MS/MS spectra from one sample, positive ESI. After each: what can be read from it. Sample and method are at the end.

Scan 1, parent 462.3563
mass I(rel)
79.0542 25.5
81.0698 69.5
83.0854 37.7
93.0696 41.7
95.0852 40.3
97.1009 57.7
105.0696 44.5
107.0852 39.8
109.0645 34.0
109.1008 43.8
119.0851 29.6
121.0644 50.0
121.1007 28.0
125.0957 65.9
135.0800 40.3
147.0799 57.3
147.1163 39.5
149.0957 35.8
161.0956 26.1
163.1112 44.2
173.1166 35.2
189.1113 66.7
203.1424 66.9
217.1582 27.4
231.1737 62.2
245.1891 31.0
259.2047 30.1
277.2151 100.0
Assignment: Formula only (level 4): C28H47NO4, [M+H]+. RT = 6.8 min.
Peaks: 79.0542 = C6H7+; 81.0698 = C6H9+; 83.0854 = C6H11+; 93.0696 = C7H9+; 95.0852 = C7H11+; 97.1009 = C7H13+; 105.0696 = C8H9+; 107.0852 = C8H11+; 109.0645 = C7H9O+; 109.1008 = C8H13+; 119.0851 = C9H11+; 121.0644 = C8H9O+; 121.1007 = C9H13+; 125.0957 = C8H13O+; 135.0800 = C9H11O+; 147.0799 = C10H11O+; 147.1163 = C11H15+; 149.0957 = C10H13O+; 161.0956 = C11H13O+; 163.1112 = C11H15O+; 173.1166 = C9H17O3+; 189.1113 = C9H17O4+; 203.1424 = C14H19O+; 217.1582 = C15H21O+; 231.1737 = C16H23O+; 245.1891 = C17H25O+; 259.2047 = C18H27O+; 277.2151 = C18H29O2+

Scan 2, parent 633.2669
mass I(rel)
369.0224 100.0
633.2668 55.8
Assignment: Not annotated. RT = 6.8 min

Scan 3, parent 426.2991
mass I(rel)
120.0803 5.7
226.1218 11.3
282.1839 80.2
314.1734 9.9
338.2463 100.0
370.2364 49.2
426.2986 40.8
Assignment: Ion C27H40NO3+, likely [M+H]+ of C27H39NO3; structure open. Estimated probability 0.94. RT = 6.8 min.
Peaks: 120.0803 = C8H10N+; 226.1218 = C15H16NO+; 282.1839 = C19H24NO+; 314.1734 = C19H24NO3+; 338.2463 = C23H32NO+ (loss of C4H8O2); 370.2364 = C23H32NO3+ (loss of C4H8); 426.2986 = C27H40NO3+ precursor

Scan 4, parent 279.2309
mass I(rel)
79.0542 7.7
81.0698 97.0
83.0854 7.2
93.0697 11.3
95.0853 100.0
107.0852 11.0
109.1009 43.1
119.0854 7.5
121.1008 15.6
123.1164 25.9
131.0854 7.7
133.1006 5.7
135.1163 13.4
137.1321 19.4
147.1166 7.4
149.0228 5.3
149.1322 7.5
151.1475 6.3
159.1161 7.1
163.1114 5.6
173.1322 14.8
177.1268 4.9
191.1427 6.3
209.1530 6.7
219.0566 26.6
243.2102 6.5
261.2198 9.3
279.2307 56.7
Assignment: Composition C18H31O2+; not identified further. Estimated probability 1.00. RT = 6.8 min.
Peaks: 79.0542 = C6H7+; 81.0698 = C6H9+; 83.0854 = C6H11+; 93.0697 = C7H9+; 95.0853 = C7H11+; 107.0852 = C8H11+; 109.1009 = C8H13+; 119.0854 = C9H11+; 121.1008 = C9H13+; 123.1164 = C9H15+; 131.0854 = C10H11+; 133.1006 = C10H13+; 135.1163 = C10H15+; 137.1321 = C10H17+; 147.1166 = C11H15+; 149.1322 = C11H17+; 151.1475 = C11H19+; 163.1114 = C11H15O+; 177.1268 = C12H17O+; 191.1427 = C13H19O+ (loss of C5H12O); 209.1530 = C13H21O2+ (loss of C5H10); 243.2102 = C18H27+ (loss of 2 H2O); 261.2198 = C18H29O+ (loss of H2O); 279.2307 = C18H31O2+ precursor

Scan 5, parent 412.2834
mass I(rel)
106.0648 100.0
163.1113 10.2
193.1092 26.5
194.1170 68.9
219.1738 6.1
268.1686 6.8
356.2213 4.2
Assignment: Ion C26H38NO3+, likely [M+H]+ of C26H37NO3; structure open. Class: Benzene and substituted derivatives. Estimated probability 0.99. RT = 6.9 min.
Peaks: 106.0648 = C7H8N+; 163.1113 = C11H15O+; 193.1092 = C11H15NO2+•; 194.1170 = C11H16NO2+; 219.1738 = C15H23O+; 268.1686 = C18H22NO+; 356.2213 = C22H30NO3+ (loss of C4H8)

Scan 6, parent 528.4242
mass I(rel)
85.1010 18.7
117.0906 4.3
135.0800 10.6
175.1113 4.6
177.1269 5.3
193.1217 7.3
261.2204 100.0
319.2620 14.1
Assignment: Ion C30H58NO6+, likely [M+NH4]+ of C30H54O6; structure open. Estimated probability 0.95. RT = 6.9 min.
Peaks: 85.1010 = C6H13+; 117.0906 = C6H13O2+; 135.0800 = C9H11O+; 175.1113 = C12H15O+; 177.1269 = C12H17O+; 193.1217 = C12H17O2+; 261.2204 = C18H29O+

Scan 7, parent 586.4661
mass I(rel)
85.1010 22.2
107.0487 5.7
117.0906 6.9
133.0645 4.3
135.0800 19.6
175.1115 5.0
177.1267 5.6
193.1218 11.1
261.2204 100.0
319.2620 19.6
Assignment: Best ion formula, uncertain: C33H64NO7+. Estimated probability 0.51. RT = 7.1 min.
Peaks: 85.1010 = C6H13+; 107.0487 = C7H7O+; 117.0906 = C6H13O2+; 133.0645 = C9H9O+; 135.0800 = C9H11O+; 175.1115 = C12H15O+; 177.1267 = C12H17O+; 193.1218 = C12H17O2+; 261.2204 = C18H29O+; 319.2620 = C21H35O2+

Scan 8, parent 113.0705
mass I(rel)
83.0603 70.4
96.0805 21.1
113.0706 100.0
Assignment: Composition C5H9N2O+; not identified further. Estimated probability 1.00. RT = 7.1 min.
Peaks: 83.0603 = C4H7N2+ (loss of CH2O); 113.0706 = C5H9N2O+ precursor
Candidates for C5H8N2O [M+H]+, with the chance of each: 0.12 2H-pyrimidin-1-ylmethanol, OCN1C=CC=NC1; 0.03 N#CCCN1COC1 (in silico); 0.85 something else

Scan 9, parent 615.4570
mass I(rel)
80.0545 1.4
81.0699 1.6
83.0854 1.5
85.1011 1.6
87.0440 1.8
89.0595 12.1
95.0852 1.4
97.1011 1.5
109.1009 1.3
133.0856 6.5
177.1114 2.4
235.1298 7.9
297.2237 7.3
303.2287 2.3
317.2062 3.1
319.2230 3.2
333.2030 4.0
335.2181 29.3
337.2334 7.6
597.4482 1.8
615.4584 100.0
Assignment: Ion C36H64NaO6+, likely [M+Na]+ of C36H64O6; structure open. Class: Fatty Acyls. Estimated probability 0.92. RT = 7.2 min.
Peaks: 81.0699 = C6H9+; 83.0854 = C6H11+; 85.1011 = C6H13+; 87.0440 = C4H7O2+; 95.0852 = C7H11+; 97.1011 = C7H13+; 109.1009 = C8H13+; 235.1298 = C12H20NaO3+; 303.2287 = C18H32NaO2+; 319.2230 = C18H32NaO3+; 333.2030 = C18H30NaO4+; 335.2181 = C18H32NaO4+; 337.2334 = C18H34NaO4+; 597.4482 = C36H62NaO5+ (loss of H2O); 615.4584 = C36H64NaO6+ precursor

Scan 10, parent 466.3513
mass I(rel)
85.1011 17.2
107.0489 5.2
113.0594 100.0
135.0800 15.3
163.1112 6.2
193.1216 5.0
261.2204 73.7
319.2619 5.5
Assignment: Composition C27H48NO5+; not identified further. Class: Benzene and substituted derivatives. Estimated probability 0.99. RT = 7.2 min.
Peaks: 85.1011 = C6H13+; 107.0489 = C7H7O+; 113.0594 = C6H9O2+; 135.0800 = C9H11O+; 163.1112 = C11H15O+; 193.1216 = C12H17O2+; 261.2204 = C18H29O+; 319.2619 = C21H35O2+

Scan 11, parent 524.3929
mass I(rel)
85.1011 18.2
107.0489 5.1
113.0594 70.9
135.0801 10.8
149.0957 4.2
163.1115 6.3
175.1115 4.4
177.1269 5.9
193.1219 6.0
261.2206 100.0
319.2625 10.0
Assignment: Composition C30H54NO6+; not identified further. Estimated probability 0.97. RT = 7.3 min.
Peaks: 85.1011 = C6H13+; 107.0489 = C7H7O+; 113.0594 = C6H9O2+; 135.0801 = C9H11O+; 149.0957 = C10H13O+; 163.1115 = C11H15O+; 175.1115 = C12H15O+; 177.1269 = C12H17O+; 193.1219 = C12H17O2+; 261.2206 = C18H29O+; 319.2625 = C21H35O2+

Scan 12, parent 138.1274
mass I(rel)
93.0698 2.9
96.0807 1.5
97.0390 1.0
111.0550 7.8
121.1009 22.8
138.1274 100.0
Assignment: Composition C9H16N+; not identified further. Estimated probability 1.00. RT = 7.5 min.
Peaks: 93.0698 = C7H9+ (loss of C2H7N); 96.0807 = C6H10N+ (loss of C3H6); 121.1009 = C9H13+ (loss of NH3); 138.1274 = C9H16N+ precursor

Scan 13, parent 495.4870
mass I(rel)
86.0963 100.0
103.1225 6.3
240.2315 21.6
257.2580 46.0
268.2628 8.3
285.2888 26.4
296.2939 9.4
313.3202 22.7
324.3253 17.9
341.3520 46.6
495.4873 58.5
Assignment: Ion C31H63N2O2+, likely [M+H]+ of C31H62N2O2; structure open. Class: Fatty Acyls. Estimated probability 0.91. RT = 7.5 min.
Peaks: 86.0963 = C5H12N+; 103.1225 = C5H15N2+; 240.2315 = C15H30NO+; 257.2580 = C15H33N2O+; 268.2628 = C17H34NO+; 285.2888 = C17H37N2O+; 296.2939 = C19H38NO+; 313.3202 = C19H41N2O+; 324.3253 = C21H42NO+; 341.3520 = C21H45N2O+; 495.4873 = C31H63N2O2+ precursor
Candidates for C31H62N2O2 [M+H]+, with the chance of each: 0.06 CCCCCCCCCCCCCC(=O)NCCCCCNC(=O)CCCCCCCCCCC (in silico); 0.06 CCCCCCCCCCCCCCCC(=O)NCCCCCNC(=O)CCCCCCCCC (in silico); 0.03 N-[7-(dodecanoylamino)heptyl]dodecanamide, CCCCCCCCCCCC(=O)NCCCCCCCNC(=O)CCCCCCCCCCC; 0.85 something else

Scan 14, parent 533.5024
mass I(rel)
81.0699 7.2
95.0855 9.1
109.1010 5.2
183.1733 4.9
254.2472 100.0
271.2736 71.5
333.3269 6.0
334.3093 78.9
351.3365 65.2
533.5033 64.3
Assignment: Composition C34H65N2O2+; not identified further. Class: Fatty Acyls. Estimated probability 0.99. RT = 7.6 min.
Peaks: 81.0699 = C6H9+; 95.0855 = C7H11+; 109.1010 = C8H13+; 183.1733 = C12H23O+; 254.2472 = C16H32NO+; 271.2736 = C16H35N2O+; 333.3269 = C22H41N2+; 334.3093 = C22H40NO+; 351.3365 = C22H43N2O+; 533.5033 = C34H65N2O2+ precursor

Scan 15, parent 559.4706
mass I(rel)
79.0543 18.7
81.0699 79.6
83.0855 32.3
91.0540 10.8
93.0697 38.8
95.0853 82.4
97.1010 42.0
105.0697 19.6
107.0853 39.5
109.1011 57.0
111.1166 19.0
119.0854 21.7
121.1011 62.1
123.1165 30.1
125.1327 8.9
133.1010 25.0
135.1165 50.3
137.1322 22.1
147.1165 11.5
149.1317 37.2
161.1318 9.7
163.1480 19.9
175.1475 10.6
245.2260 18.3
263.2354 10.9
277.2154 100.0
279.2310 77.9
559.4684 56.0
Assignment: Best ion formula, uncertain: C36H63O4+. Estimated probability 0.63. RT = 7.6 min.
Peaks: 79.0543 = C6H7+; 81.0699 = C6H9+; 83.0855 = C6H11+; 91.0540 = C7H7+; 93.0697 = C7H9+; 95.0853 = C7H11+; 97.1010 = C7H13+; 105.0697 = C8H9+; 107.0853 = C8H11+; 109.1011 = C8H13+; 111.1166 = C8H15+; 119.0854 = C9H11+; 121.1011 = C9H13+; 123.1165 = C9H15+; 125.1327 = C9H17+; 133.1010 = C10H13+; 135.1165 = C10H15+; 137.1322 = C10H17+; 147.1165 = C11H15+; 149.1317 = C11H17+; 161.1318 = C12H17+; 163.1480 = C12H19+; 175.1475 = C13H19+; 245.2260 = C18H29+; 263.2354 = C18H31O+; 277.2154 = C18H29O2+; 279.2310 = C18H31O2+; 559.4684 = C36H63O4+ precursor

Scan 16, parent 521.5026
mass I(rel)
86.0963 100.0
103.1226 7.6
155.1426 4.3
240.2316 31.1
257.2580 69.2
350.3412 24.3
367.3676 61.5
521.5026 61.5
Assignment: Best ion formula, uncertain: C33H65N2O2+. Estimated probability 0.51. RT = 7.6 min.
Peaks: 86.0963 = C5H12N+; 103.1226 = C5H15N2+; 155.1426 = C10H19O+; 240.2316 = C15H30NO+; 257.2580 = C15H33N2O+; 350.3412 = C23H44NO+; 367.3676 = C23H47N2O+; 521.5026 = C33H65N2O2+ precursor

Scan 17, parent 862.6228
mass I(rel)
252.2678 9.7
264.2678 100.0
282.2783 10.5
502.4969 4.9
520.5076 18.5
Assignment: C46H87NO13, seen as [M+H]+: Hex2Cer 18:1;O2/16:0. Class: dihexosylceramide. RT = 7.6 min.
Peaks: 252.2678 = C17H34N+; 264.2678 = C18H34N+; 282.2783 = C18H36NO+; 502.4969 = C34H64NO+; 520.5076 = C34H66NO2+

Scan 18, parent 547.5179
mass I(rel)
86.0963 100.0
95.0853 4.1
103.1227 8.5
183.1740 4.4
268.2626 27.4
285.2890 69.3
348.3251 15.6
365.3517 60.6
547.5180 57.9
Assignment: Composition C35H67N2O2+; not identified further. Class: Fatty Acyls. Estimated probability 0.99. RT = 7.6 min.
Peaks: 86.0963 = C5H12N+; 95.0853 = C7H11+; 103.1227 = C5H15N2+; 183.1740 = C12H23O+; 268.2626 = C17H34NO+; 285.2890 = C17H37N2O+; 348.3251 = C23H42NO+; 365.3517 = C23H45N2O+; 547.5180 = C35H67N2O2+ precursor

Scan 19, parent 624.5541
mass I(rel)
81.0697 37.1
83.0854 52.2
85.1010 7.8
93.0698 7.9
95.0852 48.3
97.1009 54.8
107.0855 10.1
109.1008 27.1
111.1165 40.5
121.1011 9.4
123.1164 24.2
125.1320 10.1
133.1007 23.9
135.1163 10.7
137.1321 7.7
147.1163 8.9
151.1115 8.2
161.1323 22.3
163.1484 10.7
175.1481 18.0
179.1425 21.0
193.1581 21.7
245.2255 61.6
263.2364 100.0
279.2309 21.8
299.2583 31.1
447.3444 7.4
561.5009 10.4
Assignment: Ion C38H74NO5+, likely [M+NH4]+ of C38H70O5; structure open. Estimated probability 0.77. RT = 7.7 min.
Peaks: 81.0697 = C6H9+; 83.0854 = C6H11+; 85.1010 = C6H13+; 93.0698 = C7H9+; 95.0852 = C7H11+; 97.1009 = C7H13+; 107.0855 = C8H11+; 109.1008 = C8H13+; 111.1165 = C8H15+; 121.1011 = C9H13+; 123.1164 = C9H15+; 125.1320 = C9H17+; 133.1007 = C10H13+; 135.1163 = C10H15+; 137.1321 = C10H17+; 147.1163 = C11H15+; 151.1115 = C10H15O+; 161.1323 = C12H17+; 163.1484 = C12H19+; 175.1481 = C13H19+; 179.1425 = C12H19O+; 193.1581 = C13H21O+; 245.2255 = C18H29+; 263.2364 = C18H31O+; 279.2309 = C18H31O2+; 299.2583 = C18H35O3+
Candidates for C38H70O5 [M+NH4]+, with the chance of each: 0.06 CCCCCCC(O)CC=CCCCCCCCC(=O)OC(CC=CCCCCCCCC(=O)OCC)CCCCCC (in silico); 0.06 12-(14-hydroxyicos-11-enoyloxy)octadec-9-enoic acid, CCCCCCC(O)CC=CCCCCCCCCCC(=O)OC(CC=CCCCCCCCC(=O)O)CCCCCC; 0.88 something else

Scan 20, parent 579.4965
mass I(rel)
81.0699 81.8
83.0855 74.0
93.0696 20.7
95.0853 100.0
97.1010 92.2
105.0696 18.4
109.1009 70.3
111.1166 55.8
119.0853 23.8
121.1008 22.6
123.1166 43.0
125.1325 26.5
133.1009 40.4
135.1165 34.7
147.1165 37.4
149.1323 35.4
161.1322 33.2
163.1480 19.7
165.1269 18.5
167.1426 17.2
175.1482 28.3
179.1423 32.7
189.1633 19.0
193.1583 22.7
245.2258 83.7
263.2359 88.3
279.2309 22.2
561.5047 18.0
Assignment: Best ion formula, uncertain: C36H67O5+. Estimated probability 0.52. RT = 7.7 min.
Peaks: 81.0699 = C6H9+; 83.0855 = C6H11+; 93.0696 = C7H9+; 95.0853 = C7H11+; 97.1010 = C7H13+; 105.0696 = C8H9+; 109.1009 = C8H13+; 111.1166 = C8H15+; 119.0853 = C9H11+; 121.1008 = C9H13+; 123.1166 = C9H15+; 125.1325 = C9H17+; 133.1009 = C10H13+; 135.1165 = C10H15+; 147.1165 = C11H15+; 149.1323 = C11H17+; 161.1322 = C12H17+; 163.1480 = C12H19+; 165.1269 = C11H17O+; 167.1426 = C11H19O+; 175.1482 = C13H19+; 179.1423 = C12H19O+; 189.1633 = C14H21+; 193.1583 = C13H21O+; 245.2258 = C18H29+; 263.2359 = C18H31O+; 279.2309 = C18H31O2+

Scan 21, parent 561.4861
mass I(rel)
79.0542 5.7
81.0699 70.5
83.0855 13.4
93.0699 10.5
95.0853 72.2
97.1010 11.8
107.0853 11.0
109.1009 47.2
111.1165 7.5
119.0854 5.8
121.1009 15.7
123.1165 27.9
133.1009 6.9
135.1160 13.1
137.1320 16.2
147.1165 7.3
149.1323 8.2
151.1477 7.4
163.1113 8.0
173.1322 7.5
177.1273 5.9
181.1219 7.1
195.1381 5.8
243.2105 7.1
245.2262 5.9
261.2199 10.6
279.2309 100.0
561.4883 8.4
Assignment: Composition C36H65O4+; not identified further. Class: Fatty Acyls. Estimated probability 1.00. RT = 7.7 min.
Peaks: 79.0542 = C6H7+; 81.0699 = C6H9+; 83.0855 = C6H11+; 93.0699 = C7H9+; 95.0853 = C7H11+; 97.1010 = C7H13+; 107.0853 = C8H11+; 109.1009 = C8H13+; 111.1165 = C8H15+; 119.0854 = C9H11+; 121.1009 = C9H13+; 123.1165 = C9H15+; 133.1009 = C10H13+; 135.1160 = C10H15+; 137.1320 = C10H17+; 147.1165 = C11H15+; 149.1323 = C11H17+; 151.1477 = C11H19+; 163.1113 = C11H15O+; 173.1322 = C13H17+; 177.1273 = C12H17O+; 181.1219 = C11H17O2+; 195.1381 = C12H19O2+; 243.2105 = C18H27+; 245.2262 = C18H29+; 261.2199 = C18H29O+; 279.2309 = C18H31O2+; 561.4883 = C36H65O4+ precursor

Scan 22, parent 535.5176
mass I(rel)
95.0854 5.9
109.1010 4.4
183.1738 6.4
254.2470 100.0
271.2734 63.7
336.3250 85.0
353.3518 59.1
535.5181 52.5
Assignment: Composition C34H67N2O2+; not identified further. Class: Fatty Acyls. Estimated probability 0.98. RT = 7.8 min.
Peaks: 95.0854 = C7H11+; 109.1010 = C8H13+; 183.1738 = C12H23O+; 254.2470 = C16H32NO+; 271.2734 = C16H35N2O+; 336.3250 = C22H42NO+; 353.3518 = C22H45N2O+; 535.5181 = C34H67N2O2+ precursor

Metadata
Organism or sample type: Homo sapiens
Acquired on: Q Exactive
Extract: methanol-water (1:1)
Material: tooth powder
Method: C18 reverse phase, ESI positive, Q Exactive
Clinical group: no disease reported
Data set: phase2 1000 teeth
Repository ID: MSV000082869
